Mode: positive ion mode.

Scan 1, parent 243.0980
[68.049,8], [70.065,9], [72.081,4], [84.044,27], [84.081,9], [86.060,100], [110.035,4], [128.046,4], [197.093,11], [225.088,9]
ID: Ion C10H15N2O5+, likely [M+H]+ of C10H14N2O5; structure open. Class: Carboxylic acids and derivatives. Eluted at 70 s.
Possible structures for C10H14N2O5 [M+H]+ (probability): O=C(O)CCC1NC(=O)C2CC(O)CN2C1=O (in silico) 0.20; something else 0.80
Peaks: m/z 68.049 C4H6N+; m/z 70.065 C4H8N+; m/z 72.081 C4H10N+; m/z 84.044 C4H6NO+; m/z 84.081 C5H10N+; m/z 86.060 C4H8NO+; m/z 197.093 C9H13N2O3+; m/z 225.088 C10H13N2O4+

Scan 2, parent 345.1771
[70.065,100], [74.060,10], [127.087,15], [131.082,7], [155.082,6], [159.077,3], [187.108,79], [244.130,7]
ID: Ion C14H25N4O6+, likely [M+H]+ of C14H24N4O6; structure open. Class: Polypeptides. Eluted at 70 s.
Possible structures for C14H24N4O6 [M+H]+ (probability): CC(NC(=O)C1CCCN1C(=O)CNC(=O)C(N)C(C)O)C(=O)O (in silico) 0.18; something else 0.82
Peaks: m/z 70.065 C4H8N+; m/z 74.060 C3H8NO+; m/z 127.087 C6H11N2O+; m/z 131.082 C5H11N2O2+; m/z 155.082 C7H11N2O2+; m/z 187.108 C8H15N2O3+; m/z 244.130 C10H18N3O4+

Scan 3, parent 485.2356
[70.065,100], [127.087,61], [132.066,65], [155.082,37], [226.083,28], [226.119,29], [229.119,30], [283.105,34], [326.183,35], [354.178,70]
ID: Ion C20H33N6O8+, likely [M+H]+ of C20H32N6O8; structure open. Eluted at 72 s.
Peaks: m/z 70.065 C4H8N+; m/z 127.087 C6H11N2O+; m/z 132.066 C5H10NO3+; m/z 155.082 C7H11N2O2+; m/z 226.083 C9H12N3O4+; m/z 226.119 C10H16N3O3+; m/z 229.119 C11H13N6+; m/z 326.183 C14H24N5O4+

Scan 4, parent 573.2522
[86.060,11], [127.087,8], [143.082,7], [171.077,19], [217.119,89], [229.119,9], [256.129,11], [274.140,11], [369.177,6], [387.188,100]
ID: Ion C23H37N6O11+, likely [M+H]+ of C23H36N6O11; structure open. Class: Carboxylic acids and derivatives. Eluted at 72 s.
Possible structures for C23H36N6O11 [M+H]+ (probability): CC(O)C(NC(=O)C1CCCN1C(=O)CNC(=O)C1CC(O)CN1C(=O)C(CCC(=O)O)NC(=O)CN)C(=O)O (in silico) 0.17; something else 0.83
Peaks: m/z 86.060 C4H8NO+; m/z 127.087 C6H11N2O+; m/z 143.082 C6H11N2O2+; m/z 171.077 C7H11N2O3+; m/z 217.119 C9H17N2O4+; m/z 229.119 C10H17N2O4+; m/z 256.129 C11H18N3O4+; m/z 274.140 C11H20N3O5+

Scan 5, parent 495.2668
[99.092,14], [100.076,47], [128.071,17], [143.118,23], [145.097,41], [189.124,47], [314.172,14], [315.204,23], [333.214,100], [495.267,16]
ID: Ion C20H39N4O10+, likely [M+H]+ of C20H38N4O10; structure open. Eluted at 73 s.
Peaks: m/z 99.092 C5H11N2+; m/z 100.076 C5H10NO+; m/z 128.071 C6H10NO2+; m/z 143.118 C7H15N2O+; m/z 145.097 C6H13N2O2+; m/z 189.124 C8H17N2O3+; m/z 314.172 C14H24N3O5+; m/z 315.204 C14H27N4O4+; m/z 333.214 C14H29N4O5+; m/z 495.267 C20H39N4O10+ (precursor)

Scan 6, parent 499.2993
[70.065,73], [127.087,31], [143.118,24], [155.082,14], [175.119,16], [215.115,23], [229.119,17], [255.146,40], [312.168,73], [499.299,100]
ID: Ion C21H39N8O6+, likely [M+H]+ of C21H38N8O6; structure open. Eluted at 73 s.
Peaks: m/z 70.065 C4H8N+; m/z 127.087 C6H11N2O+; m/z 143.118 C7H15N2O+; m/z 155.082 C7H11N2O2+; m/z 175.119 C6H15N4O2+; m/z 215.115 C8H15N4O3+; m/z 255.146 C11H19N4O3+; m/z 499.299 C21H39N8O6+ (precursor)

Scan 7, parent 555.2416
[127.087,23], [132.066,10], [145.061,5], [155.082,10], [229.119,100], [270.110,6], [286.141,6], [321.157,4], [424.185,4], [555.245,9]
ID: Ion formula C23H35N6O10+; adduct and structure open. Another ion of the same compound would help confirm this. Eluted at 75 s.
Peaks: m/z 127.087 C6H11N2O+; m/z 132.066 C5H10NO3+; m/z 145.061 C5H9N2O3+; m/z 155.082 C7H11N2O2+; m/z 555.245 C23H35N6O10+ (precursor)

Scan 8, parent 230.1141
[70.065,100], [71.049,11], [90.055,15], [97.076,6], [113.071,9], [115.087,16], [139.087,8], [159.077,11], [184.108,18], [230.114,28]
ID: Ion formula C9H16N3O4+; adduct and structure open. Class: Carboxylic acids and derivatives. Eluted at 76 s.
Peaks: m/z 70.065 C4H8N+; m/z 71.049 C4H7O+; m/z 90.055 C3H8NO2+; m/z 97.076 C5H9N2+; m/z 113.071 C5H9N2O+; m/z 115.087 C5H11N2O+; m/z 139.087 C7H11N2O+; m/z 159.077 C6H11N2O3+; m/z 184.108 C8H14N3O2+; m/z 230.114 C9H16N3O4+ (precursor)

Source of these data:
Sample origin: Burkholderia
Acquired on: Orbitrap ID-X
Run details: extract: methanol pellet extraction; method: Orbitrap ID-X LC-MS/MS; medium: 2S4G
Dataset: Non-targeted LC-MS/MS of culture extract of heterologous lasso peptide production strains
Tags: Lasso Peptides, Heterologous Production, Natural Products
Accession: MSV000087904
